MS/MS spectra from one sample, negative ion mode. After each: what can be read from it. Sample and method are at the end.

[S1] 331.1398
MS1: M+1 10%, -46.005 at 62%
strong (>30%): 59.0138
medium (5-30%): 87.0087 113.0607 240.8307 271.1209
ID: Composition C15H23O8-; not identified further. Eluted at 200 s. CE 30.
Assigned peaks: 113.0607 = C6H9O2-; 87.0087 = C3H3O3-; 59.0138 = C2H3O2-

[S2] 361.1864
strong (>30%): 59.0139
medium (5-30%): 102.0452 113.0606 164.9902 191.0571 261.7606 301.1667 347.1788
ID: Composition C17H29O8-; not identified further. Eluted at 202 s. CE 30.
Assigned peaks: 301.1667 = C15H25O6-; 113.0606 = C6H9O2-; 59.0139 = C2H3O2-

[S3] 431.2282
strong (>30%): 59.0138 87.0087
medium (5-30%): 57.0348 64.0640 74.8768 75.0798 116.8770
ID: Composition C21H35O9-; not identified further. Eluted at 201 s. CE 30.
Assigned peaks: 87.0087 = C3H3O3-; 59.0138 = C2H3O2-; 57.0348 = C3H5O-

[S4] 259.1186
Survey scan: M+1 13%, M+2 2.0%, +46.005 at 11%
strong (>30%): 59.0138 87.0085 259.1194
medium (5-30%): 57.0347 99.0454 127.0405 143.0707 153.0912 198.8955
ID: Composition C12H19O6-; not identified further. Eluted at 200 s. CE 30.
Assigned peaks: 259.1194 = precursor; 153.0912 = C9H13O2-; 143.0707 = C7H11O3-; 127.0405 = C6H7O3-; 99.0454 = C5H7O2-; 87.0085 = C3H3O3-; 59.0138 = C2H3O2-; 57.0347 = C3H5O-

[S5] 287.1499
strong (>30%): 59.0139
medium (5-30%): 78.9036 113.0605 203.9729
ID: Composition C14H23O6-; not identified further. Eluted at 199 s. CE 30.
Assigned peaks: 113.0605 = C6H9O2-; 59.0139 = C2H3O2-

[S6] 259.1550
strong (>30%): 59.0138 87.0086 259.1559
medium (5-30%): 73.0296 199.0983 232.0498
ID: Composition C13H23O5-; not identified further. Eluted at 202 s. CE 30.
Assigned peaks: 259.1559 = precursor; 199.0983 = C10H15O4-; 87.0086 = C3H3O3-; 73.0296 = C3H5O2-; 59.0138 = C2H3O2-

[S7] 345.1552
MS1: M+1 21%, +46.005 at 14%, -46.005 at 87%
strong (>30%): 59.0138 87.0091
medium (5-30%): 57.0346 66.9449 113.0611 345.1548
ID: Composition C16H25O8-; not identified further. Eluted at 201 s. CE 30.
Assigned peaks: 345.1548 = precursor; 113.0611 = C6H9O2-; 87.0091 = C3H3O3-; 59.0138 = C2H3O2-; 57.0346 = C3H5O-

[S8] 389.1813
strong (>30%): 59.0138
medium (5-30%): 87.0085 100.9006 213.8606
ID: Composition C18H29O9-; not identified further. Eluted at 203 s. CE 30.
Assigned peaks: 87.0085 = C3H3O3-; 59.0138 = C2H3O2-

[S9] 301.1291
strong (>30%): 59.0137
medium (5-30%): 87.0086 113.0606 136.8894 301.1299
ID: Composition C14H21O7-; not identified further. Eluted at 200 s. CE 30.
Assigned peaks: 301.1299 = precursor; 113.0606 = C6H9O2-; 87.0086 = C3H3O3-; 59.0137 = C2H3O2-

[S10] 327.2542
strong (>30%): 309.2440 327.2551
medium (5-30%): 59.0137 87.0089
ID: Composition C19H35O4-; not identified further. Eluted at 199 s. CE 30.
Assigned peaks: 327.2551 = precursor; 309.2440 = C19H33O3-; 87.0089 = C3H3O3-; 59.0137 = C2H3O2-

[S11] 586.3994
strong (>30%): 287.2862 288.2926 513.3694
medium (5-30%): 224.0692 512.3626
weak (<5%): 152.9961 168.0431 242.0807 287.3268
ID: Unknown. Eluted at 200 s. CE 30.

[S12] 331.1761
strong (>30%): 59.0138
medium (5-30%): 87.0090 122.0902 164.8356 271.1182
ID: Composition C16H27O7-; not identified further. Eluted at 202 s. CE 30.
Assigned peaks: 271.1182 = C13H19O6-; 87.0090 = C3H3O3-; 59.0138 = C2H3O2-

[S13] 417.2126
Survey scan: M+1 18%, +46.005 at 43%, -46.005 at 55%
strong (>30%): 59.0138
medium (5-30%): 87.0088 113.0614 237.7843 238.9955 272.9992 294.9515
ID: Composition C20H33O9-; not identified further. Eluted at 200 s. CE 30.
Assigned peaks: 113.0614 = C6H9O2-; 87.0088 = C3H3O3-; 59.0138 = C2H3O2-

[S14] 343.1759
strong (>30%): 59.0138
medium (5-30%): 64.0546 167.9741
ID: Composition C17H27O7-; not identified further. Eluted at 200 s. CE 30.
Assigned peaks: 59.0138 = C2H3O2-

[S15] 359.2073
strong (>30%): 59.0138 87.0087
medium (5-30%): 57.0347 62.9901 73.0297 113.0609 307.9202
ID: Composition C18H31O7-; not identified further. Eluted at 200 s. CE 30.
Assigned peaks: 113.0609 = C6H9O2-; 87.0087 = C3H3O3-; 73.0297 = C3H5O2-; 59.0138 = C2H3O2-; 57.0347 = C3H5O-

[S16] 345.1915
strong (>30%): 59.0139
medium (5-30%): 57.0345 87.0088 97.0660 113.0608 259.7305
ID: Composition C17H29O7-; not identified further. Eluted at 201 s. CE 30.
Assigned peaks: 113.0608 = C6H9O2-; 97.0660 = C6H9O-; 87.0088 = C3H3O3-; 59.0139 = C2H3O2-; 57.0345 = C3H5O-

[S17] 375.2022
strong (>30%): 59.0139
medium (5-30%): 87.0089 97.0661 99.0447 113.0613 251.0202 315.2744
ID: Composition C18H31O8-; not identified further. Eluted at 200 s. CE 30.
Assigned peaks: 113.0613 = C6H9O2-; 99.0447 = C5H7O2-; 97.0661 = C6H9O-; 87.0089 = C3H3O3-; 59.0139 = C2H3O2-

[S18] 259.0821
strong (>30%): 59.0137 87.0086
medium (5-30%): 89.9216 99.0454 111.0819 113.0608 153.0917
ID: Composition C11H15O7-; not identified further. Eluted at 199 s. CE 30.
Assigned peaks: 153.0917 = C9H13O2-; 113.0608 = C6H9O2-; 111.0819 = C7H11O-; 99.0454 = C5H7O2-; 87.0086 = C3H3O3-; 59.0137 = C2H3O2-

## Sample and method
Acquired on: Thermo Orbitrap ID-X Tribrid
Run type: pooled QC
Method: negative mode lipidomics, C18
Sample: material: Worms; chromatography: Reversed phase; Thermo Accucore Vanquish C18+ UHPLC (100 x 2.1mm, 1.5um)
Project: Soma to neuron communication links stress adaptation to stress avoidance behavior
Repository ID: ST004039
